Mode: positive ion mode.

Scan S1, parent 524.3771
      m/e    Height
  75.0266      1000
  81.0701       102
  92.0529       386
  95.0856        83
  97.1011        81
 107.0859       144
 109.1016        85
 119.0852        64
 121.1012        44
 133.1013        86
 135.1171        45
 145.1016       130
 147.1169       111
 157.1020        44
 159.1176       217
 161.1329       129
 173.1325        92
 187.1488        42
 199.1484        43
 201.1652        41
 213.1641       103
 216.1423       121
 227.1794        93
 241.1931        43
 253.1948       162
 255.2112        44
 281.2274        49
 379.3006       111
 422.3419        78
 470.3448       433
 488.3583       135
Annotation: C30H54NO4S+; most likely C30H53NO4S as [M+H]+. No structure assigned. Class: Steroids and steroid derivatives. Elutes at 5.4 min.
Peak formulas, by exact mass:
  75.0266 = C3H7S+
  81.0701 = C6H9+
  92.0529 = C3H10NS+
  95.0856 = C7H11+
  97.1011 = C7H13+
  107.0859 = C8H11+
  109.1016 = C8H13+
  119.0852 = C9H11+
  121.1012 = C9H13+
  133.1013 = C10H13+
  135.1171 = C10H15+
  145.1016 = C11H13+
  147.1169 = C11H15+
  157.1020 = C12H13+
  159.1176 = C12H15+
  161.1329 = C12H17+
  173.1325 = C13H17+
  187.1488 = C14H19+
  199.1484 = C15H19+
  213.1641 = C16H21+
  216.1423 = C11H22NOS+
  227.1794 = C17H23+
  253.1948 = C19H25+
  255.2112 = C19H27+
  281.2274 = C21H29+
  379.3006 = C27H39O+
  422.3419 = C29H44NO+
  470.3448 = C30H48NOS+ (loss of 3 H2O)
  488.3583 = C30H50NO2S+ (loss of 2 H2O)
Structure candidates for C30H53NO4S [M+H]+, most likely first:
  CSCCNC(=O)C(C)CCCC(C)C1CCC2C3C(O)CC4CC(O)CCC4(C)C3CC(O)C12C (in silico): 22%
  something else: 78%

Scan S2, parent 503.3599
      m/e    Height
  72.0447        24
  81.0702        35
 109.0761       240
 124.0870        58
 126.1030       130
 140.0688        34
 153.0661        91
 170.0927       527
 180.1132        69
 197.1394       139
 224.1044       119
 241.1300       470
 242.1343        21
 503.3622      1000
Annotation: Ion formula C28H47N4O4+; adduct and structure open. Elutes at 5.7 min.
Peak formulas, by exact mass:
  72.0447 = C3H6NO+
  81.0702 = C6H9+
  109.0761 = C6H9N2+
  124.0870 = C6H10N3+
  126.1030 = C6H12N3+
  153.0661 = C7H9N2O2+
  170.0927 = C7H12N3O2+
  180.1132 = C9H14N3O+
  197.1394 = C9H17N4O+
  224.1044 = C12H16O4+•
  241.1300 = C10H17N4O3+
  503.3622 = C28H47N4O4+ (precursor)

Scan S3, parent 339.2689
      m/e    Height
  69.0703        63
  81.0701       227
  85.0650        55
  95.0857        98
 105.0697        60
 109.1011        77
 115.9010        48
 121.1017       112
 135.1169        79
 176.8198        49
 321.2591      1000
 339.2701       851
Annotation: Ion formula probably C24H35O+. Elutes at 5.7 min.
Peak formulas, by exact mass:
  69.0703 = C5H9+
  81.0701 = C6H9+
  85.0650 = C5H9O+
  95.0857 = C7H11+
  105.0697 = C8H9+
  109.1011 = C8H13+
  121.1017 = C9H13+
  135.1169 = C10H15+
  321.2591 = C24H33+ (loss of H2O)
  339.2701 = C24H35O+ (precursor)

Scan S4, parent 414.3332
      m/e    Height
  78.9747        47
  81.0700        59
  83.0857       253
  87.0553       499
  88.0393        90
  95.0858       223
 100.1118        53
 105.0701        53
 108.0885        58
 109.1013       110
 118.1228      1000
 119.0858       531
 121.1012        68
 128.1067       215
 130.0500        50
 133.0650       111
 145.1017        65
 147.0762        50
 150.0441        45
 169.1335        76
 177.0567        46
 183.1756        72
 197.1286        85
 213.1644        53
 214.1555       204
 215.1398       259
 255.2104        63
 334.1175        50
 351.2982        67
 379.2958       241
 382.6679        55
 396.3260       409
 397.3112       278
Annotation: C22H44N3O4+; most likely C22H43N3O4 as [M+H]+. No structure assigned. Class: Carboxylic acids and derivatives. Elutes at 5.9 min.
Peak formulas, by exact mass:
  81.0700 = C6H9+
  83.0857 = C6H11+
  87.0553 = C3H7N2O+
  88.0393 = C3H6NO2+
  95.0858 = C7H11+
  100.1118 = C6H14N+
  105.0701 = C8H9+
  109.1013 = C8H13+
  118.1228 = C6H16NO+
  119.0858 = C9H11+
  121.1012 = C9H13+
  128.1067 = C7H14NO+
  130.0500 = C5H8NO3+
  133.0650 = C9H9O+
  145.1017 = C11H13+
  147.0762 = C5H11N2O3+
  169.1335 = C9H17N2O+
  197.1286 = C10H17N2O2+
  213.1644 = C16H21+
  214.1555 = C10H20N3O2+
  215.1398 = C10H19N2O3+
  255.2104 = C19H27+
  379.2958 = C22H39N2O3+ (loss of H2O + NH3)

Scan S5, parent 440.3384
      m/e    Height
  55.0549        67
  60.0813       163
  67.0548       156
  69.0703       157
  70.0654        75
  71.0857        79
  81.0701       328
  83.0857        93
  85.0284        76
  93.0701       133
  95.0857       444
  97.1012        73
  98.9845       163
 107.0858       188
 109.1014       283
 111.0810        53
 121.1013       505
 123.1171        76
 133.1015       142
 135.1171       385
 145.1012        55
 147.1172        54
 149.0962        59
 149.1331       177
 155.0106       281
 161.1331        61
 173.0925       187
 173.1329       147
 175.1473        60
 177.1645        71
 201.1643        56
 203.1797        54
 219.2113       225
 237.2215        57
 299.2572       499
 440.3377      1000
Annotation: Ion formula C25H46NO5+; adduct and structure open. Elutes at 6.1 min.
Peak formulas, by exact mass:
  55.0549 = C4H7+
  60.0813 = C3H10N+
  67.0548 = C5H7+
  69.0703 = C5H9+
  70.0654 = C4H8N+
  71.0857 = C5H11+
  81.0701 = C6H9+
  83.0857 = C6H11+
  85.0284 = C4H5O2+
  93.0701 = C7H9+
  95.0857 = C7H11+
  97.1012 = C7H13+
  107.0858 = C8H11+
  109.1014 = C8H13+
  111.0810 = C7H11O+
  121.1013 = C9H13+
  123.1171 = C9H15+
  133.1015 = C10H13+
  135.1171 = C10H15+
  145.1012 = C11H13+
  147.1172 = C11H15+
  149.0962 = C10H13O+
  149.1331 = C11H17+
  161.1331 = C12H17+
  173.1329 = C13H17+
  177.1645 = C13H21+
  201.1643 = C15H21+
  203.1797 = C15H23+
  219.2113 = C16H27+
  237.2215 = C16H29O+
  299.2572 = C18H35O3+
  440.3377 = C25H46NO5+ (precursor)
Structure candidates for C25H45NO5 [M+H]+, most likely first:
  CCCCCC=CCC=CCCCCCC(O)CC(=O)OC(CCC(=O)[O-])[N+](C)(C)C (in silico): 9%
  something else: 91%

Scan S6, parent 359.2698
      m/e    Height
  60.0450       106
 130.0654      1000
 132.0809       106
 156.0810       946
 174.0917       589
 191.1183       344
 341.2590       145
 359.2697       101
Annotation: C22H35N2O2+; most likely C22H34N2O2 as [M+H]+. No structure assigned. Class: Indoles and derivatives. Elutes at 6.1 min.
Peak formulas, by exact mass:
  60.0450 = C2H6NO+
  130.0654 = C9H8N+
  132.0809 = C9H10N+
  156.0810 = C11H10N+
  174.0917 = C11H12NO+
  191.1183 = C11H15N2O+
  341.2590 = C22H33N2O+ (loss of H2O)
  359.2697 = C22H35N2O2+ (precursor)
Structure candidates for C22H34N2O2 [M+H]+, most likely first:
  CCCCCCCCCCC(=O)NC(CO)Cc1c[nH]c2ccccc12 (in silico): 21%
  something else: 79%

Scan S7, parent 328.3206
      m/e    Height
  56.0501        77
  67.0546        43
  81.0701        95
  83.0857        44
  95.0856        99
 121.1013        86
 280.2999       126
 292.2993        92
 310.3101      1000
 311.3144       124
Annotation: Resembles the [M+H]+ spectrum of SPB 17:1;O2 (m/z 286.2741); the precursor differs by +C3H6. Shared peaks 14, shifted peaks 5. Formula C20H41NO2, [M+H]+. The formula is firmer than the structure. Elutes at 6.5 min.
Peak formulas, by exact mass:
  56.0501 = C3H6N+
  67.0546 = C5H7+
  81.0701 = C6H9+
  83.0857 = C6H11+
  95.0856 = C7H11+
  121.1013 = C9H13+
  280.2999 = C19H38N+ (loss of CH4O2)
  292.2993 = C20H38N+ (loss of 2 H2O)
  310.3101 = C20H40NO+ (loss of H2O)

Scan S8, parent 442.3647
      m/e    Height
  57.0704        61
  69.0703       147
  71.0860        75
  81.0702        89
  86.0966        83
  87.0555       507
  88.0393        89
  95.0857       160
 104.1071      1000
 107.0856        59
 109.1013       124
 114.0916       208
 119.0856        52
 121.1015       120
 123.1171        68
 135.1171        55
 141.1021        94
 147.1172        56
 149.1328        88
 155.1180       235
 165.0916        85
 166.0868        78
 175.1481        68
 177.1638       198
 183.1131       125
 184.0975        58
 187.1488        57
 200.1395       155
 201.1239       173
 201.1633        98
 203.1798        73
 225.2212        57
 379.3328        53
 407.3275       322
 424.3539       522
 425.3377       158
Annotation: Ion formula probably C24H48N3O4+. Elutes at 6.7 min.
Peak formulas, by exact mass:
  57.0704 = C4H9+
  69.0703 = C5H9+
  71.0860 = C5H11+
  81.0702 = C6H9+
  86.0966 = C5H12N+
  87.0555 = C3H7N2O+
  88.0393 = C3H6NO2+
  95.0857 = C7H11+
  104.1071 = C5H14NO+
  107.0856 = C8H11+
  109.1013 = C8H13+
  114.0916 = C6H12NO+
  119.0856 = C9H11+
  121.1015 = C9H13+
  123.1171 = C9H15+
  135.1171 = C10H15+
  141.1021 = C7H13N2O+
  147.1172 = C11H15+
  149.1328 = C11H17+
  155.1180 = C8H15N2O+
  165.0916 = C10H13O2+
  166.0868 = C9H12NO2+
  175.1481 = C13H19+
  177.1638 = C13H21+
  183.1131 = C9H15N2O2+
  184.0975 = C9H14NO3+
  187.1488 = C14H19+
  200.1395 = C9H18N3O2+
  201.1239 = C9H17N2O3+
  201.1633 = C15H21+
  203.1798 = C15H23+
  225.2212 = C15H29O+
  379.3328 = C23H43N2O2+ (loss of CH5NO2)
  407.3275 = C24H43N2O3+ (loss of H2O + NH3)
  424.3539 = C24H46N3O3+ (loss of H2O)
  425.3377 = C24H45N2O4+ (loss of NH3)

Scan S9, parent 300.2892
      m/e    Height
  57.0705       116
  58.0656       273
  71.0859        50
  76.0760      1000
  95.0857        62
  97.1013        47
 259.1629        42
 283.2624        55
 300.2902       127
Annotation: Ion formula C18H38NO2+; adduct and structure open. Class: Fatty Acyls. Elutes at 7.1 min.
Peak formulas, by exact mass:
  57.0705 = C4H9+
  58.0656 = C3H8N+
  71.0859 = C5H11+
  76.0760 = C3H10NO+
  95.0857 = C7H11+
  97.1013 = C7H13+
  283.2624 = C18H35O2+ (loss of NH3)
  300.2902 = C18H38NO2+ (precursor)

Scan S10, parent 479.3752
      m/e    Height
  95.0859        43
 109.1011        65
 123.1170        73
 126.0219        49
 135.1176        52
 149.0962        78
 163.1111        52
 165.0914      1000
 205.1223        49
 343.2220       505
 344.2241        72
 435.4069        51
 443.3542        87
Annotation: C29H51O5+; most likely C29H50O5 as [M+H]+. No structure assigned. Class: Prenol lipids. Elutes at 7.1 min.
Peak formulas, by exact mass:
  95.0859 = C7H11+
  109.1011 = C8H13+
  123.1170 = C9H15+
  135.1176 = C10H15+
  149.0962 = C10H13O+
  163.1111 = C11H15O+
  165.0914 = C10H13O2+
  205.1223 = C13H17O2+
  443.3542 = C29H47O3+ (loss of 2 H2O)
Structure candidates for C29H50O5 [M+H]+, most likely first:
  Cc1c(C)c2c(c(C)c1O)CCC(C)(CCCC(C)CCCC(C)(O)CCC(O)C(C)(C)O)O2: 49%
  CCC(O)C(O)CCC(C)(O)CCCC(C)CCCC1(C)CCc2c(C)c(O)c(C)c(C)c2O1: 9%
  Cc1c(C)c2c(c(C)c1O)CCC(C)(CCCC(CO)CCCC(CO)CCCC(C)CO)O2: 7%
  something else: 35%

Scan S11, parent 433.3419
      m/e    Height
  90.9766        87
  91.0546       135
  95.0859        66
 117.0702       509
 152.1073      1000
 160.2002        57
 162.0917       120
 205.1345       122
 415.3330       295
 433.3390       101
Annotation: C26H45N2O3+; most likely C26H44N2O3 as [M+H]+. No structure assigned. Elutes at 7.2 min.
Peak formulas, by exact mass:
  91.0546 = C7H7+
  95.0859 = C7H11+
  117.0702 = C9H9+
  152.1073 = C9H14NO+
  162.0917 = C10H12NO+
  205.1345 = C12H17N2O+
  415.3330 = C26H43N2O2+ (loss of H2O)
  433.3390 = C26H45N2O3+ (precursor)
Structure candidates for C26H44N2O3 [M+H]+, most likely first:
  CCCCCCCCCCCCCC(=O)NC(C)C(=O)NC(CO)Cc1ccccc1 (in silico): 18%
  something else: 82%

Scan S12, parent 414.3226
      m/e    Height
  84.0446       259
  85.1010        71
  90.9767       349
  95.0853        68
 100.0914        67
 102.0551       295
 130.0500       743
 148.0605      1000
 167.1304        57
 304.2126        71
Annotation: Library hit: Glu-C18:0; C23H43NO5; [M+H]+; CCCCCCCCCCCCCCCCCC(=O)NC(CCC(=O)O)C(=O)O. Chain isomers are possible. Elutes at 7.6 min.
Peak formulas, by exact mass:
  84.0446 = C4H6NO+
  85.1010 = C6H13+
  95.0853 = C7H11+
  102.0551 = C4H8NO2+
  130.0500 = C5H8NO3+
  148.0605 = C5H10NO4+

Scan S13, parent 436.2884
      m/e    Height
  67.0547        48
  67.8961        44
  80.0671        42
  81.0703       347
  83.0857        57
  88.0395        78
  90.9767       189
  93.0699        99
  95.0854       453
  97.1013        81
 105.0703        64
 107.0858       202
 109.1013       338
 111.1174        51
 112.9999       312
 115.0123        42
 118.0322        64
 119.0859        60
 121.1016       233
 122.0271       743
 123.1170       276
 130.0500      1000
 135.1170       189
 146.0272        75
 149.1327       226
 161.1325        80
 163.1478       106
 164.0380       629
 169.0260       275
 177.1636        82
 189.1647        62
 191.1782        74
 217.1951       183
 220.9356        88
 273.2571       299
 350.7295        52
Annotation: C25H42NO3S+; most likely C25H41NO3S as [M+H]+. No structure assigned. Class: Prenol lipids. Elutes at 7.6 min.
Peak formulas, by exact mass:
  67.0547 = C5H7+
  81.0703 = C6H9+
  83.0857 = C6H11+
  88.0395 = C3H6NO2+
  93.0699 = C7H9+
  95.0854 = C7H11+
  97.1013 = C7H13+
  105.0703 = C8H9+
  107.0858 = C8H11+
  109.1013 = C8H13+
  111.1174 = C8H15+
  118.0322 = C4H8NOS+
  119.0859 = C9H11+
  121.1016 = C9H13+
  122.0271 = C3H8NO2S+
  123.1170 = C9H15+
  130.0500 = C5H8NO3+
  135.1170 = C10H15+
  146.0272 = C5H8NO2S+
  149.1327 = C11H17+
  161.1325 = C12H17+
  163.1478 = C12H19+
  164.0380 = C5H10NO3S+
  177.1636 = C13H21+
  189.1647 = C14H21+
  217.1951 = C16H25+
  273.2571 = C20H33+
Structure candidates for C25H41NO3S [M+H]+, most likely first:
  N-Acetyl-S-geranylgeranyl-cysteine, CC(=O)NC(CSCC=C(C)CCC=C(C)CCC=C(C)CCC=C(C)C)C(=O)O: 48%
  CC(=O)NC(CSC(C=C(C)CCC=C(C)C)CC=C(C)CCC=C(C)C)C(=O)O: 4%
  something else: 48%
